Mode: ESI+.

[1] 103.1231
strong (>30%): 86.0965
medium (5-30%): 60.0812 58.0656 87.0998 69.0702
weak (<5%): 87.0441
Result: Composition C5H15N2+; not identified further. Class: Organonitrogen compounds. Possibly formed in the source. tR 0.2 min.
Peak formulas, by exact mass: 58.0656: C3H8N+ (C2H7N lost) | 60.0812: C3H10N+ (C2H5N lost) | 86.0965: C5H12N+ (NH3 lost)

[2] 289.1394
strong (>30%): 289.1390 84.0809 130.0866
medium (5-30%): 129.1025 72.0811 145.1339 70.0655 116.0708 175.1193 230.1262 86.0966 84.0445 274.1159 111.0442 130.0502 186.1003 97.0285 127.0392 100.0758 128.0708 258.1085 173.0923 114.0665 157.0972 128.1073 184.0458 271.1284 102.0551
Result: Ion C12H21N2O6+, likely [M+H]+ of C12H20N2O6; structure open. tR 0.3 min.
Peak formulas, by exact mass: 70.0655: C4H8N+ | 72.0811: C4H10N+ | 84.0445: C4H6NO+ | 84.0809: C5H10N+ | 86.0966: C5H12N+ | 97.0285: C5H5O2+ (C7H16N2O4 lost) | 100.0758: C5H10NO+ (C7H11NO5 lost) | 102.0551: C4H8NO2+ (C8H13NO4 lost) | 111.0442: C6H7O2+ (C6H14N2O4 lost) | 116.0708: C5H10NO2+ (C7H11NO4 lost) | 127.0392: C6H7O3+ (C6H14N2O3 lost) | 128.0708: C6H10NO2+ (C6H11NO4 lost) | 128.1073: C7H14NO+ (C5H7NO5 lost) | 129.1025: C6H13N2O+ (C6H8O5 lost) | 130.0502: C5H8NO3+ (C7H13NO3 lost) | 130.0866: C6H12NO2+ (C6H9NO4 lost) | 145.1339: C7H17N2O+ (C5H4O5 lost) | 157.0972: C7H13N2O2+ (C5H8O4 lost) | 173.0923: C7H13N2O3+ (C5H8O3 lost) | 274.1159: C11H18N2O6+• | 289.1390: precursor

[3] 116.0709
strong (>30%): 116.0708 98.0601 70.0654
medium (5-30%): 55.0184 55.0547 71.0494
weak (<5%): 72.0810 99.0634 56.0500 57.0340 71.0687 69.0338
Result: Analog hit: 5-aminolevulinic acid | NCC(=O)CCC(=O)O | [M+H]+ | delta -15.9949 | -O. (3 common, 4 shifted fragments) Likely C5H9NO2, observed as [M+H]+. The formula is firmer than the structure. tR 0.3 min.
Peak formulas, by exact mass: 55.0184: C3H3O+ (C2H7NO lost) | 55.0547: C4H7+ (CH3NO2 lost) | 56.0500: C3H6N+ (C2H4O2 lost) | 57.0340: C3H5O+ (C2H5NO lost) | 69.0338: C4H5O+ (CH5NO lost) | 70.0654: C4H8N+ (CH2O2 lost) | 71.0494: C4H7O+ (CH3NO lost) | 98.0601: C5H8NO+ (H2O lost) | 116.0708: precursor

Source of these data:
Organism or sample type: Homo sapiens
Acquired on: Q Exactive
Preparation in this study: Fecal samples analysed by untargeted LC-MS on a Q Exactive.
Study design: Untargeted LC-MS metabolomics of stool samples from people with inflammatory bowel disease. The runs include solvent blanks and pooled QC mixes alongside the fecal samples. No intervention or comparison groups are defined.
Clinical group: inflammatory bowel disease
Material: feces
Dataset: IBD Stool Samples Metabolomics
Tags: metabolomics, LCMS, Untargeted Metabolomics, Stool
